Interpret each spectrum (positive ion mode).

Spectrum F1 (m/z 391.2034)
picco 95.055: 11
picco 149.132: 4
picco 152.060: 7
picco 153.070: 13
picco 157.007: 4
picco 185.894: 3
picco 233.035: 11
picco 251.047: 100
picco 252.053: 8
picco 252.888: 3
Tentative: Isodecyl diphenyl phosphate (C22H31O4P, [M+H]+), CC(C)CCCCCCCOP(=O)(Oc1ccccc1)Oc1ccccc1, or a close isomer. Retention time: 510 s.
Fragment ions: m/z 153.070 C12H9+; m/z 233.035 C12H10O3P+; m/z 251.047 C12H12O4P+

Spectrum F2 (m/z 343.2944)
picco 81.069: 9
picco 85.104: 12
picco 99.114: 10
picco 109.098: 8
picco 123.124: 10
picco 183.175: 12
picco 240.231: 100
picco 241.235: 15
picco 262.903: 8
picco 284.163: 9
The ion is C19H39N2O3+. Retention time: 327 s.
Fragment ions: m/z 81.069 C6H9+; m/z 183.175 C12H23O+; m/z 240.231 C15H30NO+

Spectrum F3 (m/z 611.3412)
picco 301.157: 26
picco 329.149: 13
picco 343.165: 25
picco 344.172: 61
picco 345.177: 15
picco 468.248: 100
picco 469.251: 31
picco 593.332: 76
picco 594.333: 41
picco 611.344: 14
Ion C33H47N4O7+, likely [M+H]+ of C33H46N4O7; structure open. Retention time: 256 s.
Candidates for C33H46N4O7 [M+H]+, with the chance of each: CCC1C(C=C2NC(Cc3[nH]c(CC4NC(=O)C(C(C)O)=C4C)c(C)c3CCC(=O)O)=C(CCC(=O)O)C2C)NC(=O)C1C: 6%; CC=C1C(O)NC(Cc2[nH]c(C=c3[nH]c(=C(O)C4NC(=O)C(C)C4CC)c(C)c3CCC(=O)O)c(CCC(=O)O)c2C)C1C: 6%; something else: 88%
Fragment ions: m/z 301.157 C20H19N3+•; m/z 329.149 C18H21N2O4+; m/z 343.165 C19H23N2O4+; m/z 344.172 C16H26NO7+; m/z 468.248 C26H34N3O5+; m/z 593.332 C33H45N4O6+ loss of H2O; m/z 611.344 C33H47N4O7+ precursor

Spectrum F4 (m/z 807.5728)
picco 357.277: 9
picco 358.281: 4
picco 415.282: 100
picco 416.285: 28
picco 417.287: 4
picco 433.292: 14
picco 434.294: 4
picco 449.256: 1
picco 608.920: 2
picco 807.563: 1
The ion is C48H80NaO8+. Retention time: 375 s.
Fragment ions: m/z 415.282 C24H40NaO4+; m/z 433.292 C24H42NaO5+

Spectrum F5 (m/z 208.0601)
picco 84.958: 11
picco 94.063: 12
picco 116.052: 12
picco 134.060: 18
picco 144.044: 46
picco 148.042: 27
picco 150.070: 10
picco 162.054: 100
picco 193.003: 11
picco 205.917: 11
The ion is C10H10NO4+. Retention time: 177 s.
Fragment ions: m/z 134.060 C8H8NO+ loss of C2H2O3; m/z 144.044 C9H6NO+ loss of CH2O2 + H2O; m/z 162.054 C9H8NO2+ loss of CH2O2

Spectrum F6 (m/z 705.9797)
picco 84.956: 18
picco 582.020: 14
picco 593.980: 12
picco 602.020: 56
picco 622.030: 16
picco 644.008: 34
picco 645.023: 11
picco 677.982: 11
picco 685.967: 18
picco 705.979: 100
Formula C19H22FNO20S2 ([M+K]+), rings plus double bonds: 9. No structure assigned. Retention time: 4 s.
Fragment ions: m/z 602.020 C17H22FKNO17S+; m/z 622.030 C19H21KNO20+ loss of HFS2; m/z 644.008 C19H22FKO19S+•; m/z 677.982 C18H22FKNO19S2+ loss of CO; m/z 705.979 C19H22FKNO20S2+ precursor

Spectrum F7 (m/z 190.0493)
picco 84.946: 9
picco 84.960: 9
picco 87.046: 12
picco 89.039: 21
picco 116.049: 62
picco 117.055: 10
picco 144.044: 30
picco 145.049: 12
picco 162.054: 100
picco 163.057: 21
Ion C10H8NO3+, likely [M+H]+ of C10H7NO3; structure open. Retention time: 169 s.
Candidates for C10H7NO3 [M+H]+, with the chance of each: Kynurenic acid, O=C(O)c1cc(=O)c2ccccc2[nH]1: 23%; 8-hydroxy-2-quinolinecarboxylic acid, O=C(O)c1ccc2cccc(O)c2n1: 9%; something else: 68%
Fragment ions: m/z 89.039 C7H5+; m/z 116.049 C8H6N+ loss of C2H2O3; m/z 144.044 C9H6NO+ loss of CH2O2; m/z 162.054 C9H8NO2+ loss of CO

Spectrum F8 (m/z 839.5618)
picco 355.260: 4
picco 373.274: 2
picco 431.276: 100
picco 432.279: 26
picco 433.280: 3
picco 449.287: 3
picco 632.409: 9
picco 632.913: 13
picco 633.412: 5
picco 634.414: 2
The ion is C48H80NaO10+. Retention time: 314 s.
Fragment ions: m/z 431.276 C24H40NaO5+; m/z 633.412 C38H58NaO6+

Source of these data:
Source: Rattus norvegicus
MS platform: maXis
Sample: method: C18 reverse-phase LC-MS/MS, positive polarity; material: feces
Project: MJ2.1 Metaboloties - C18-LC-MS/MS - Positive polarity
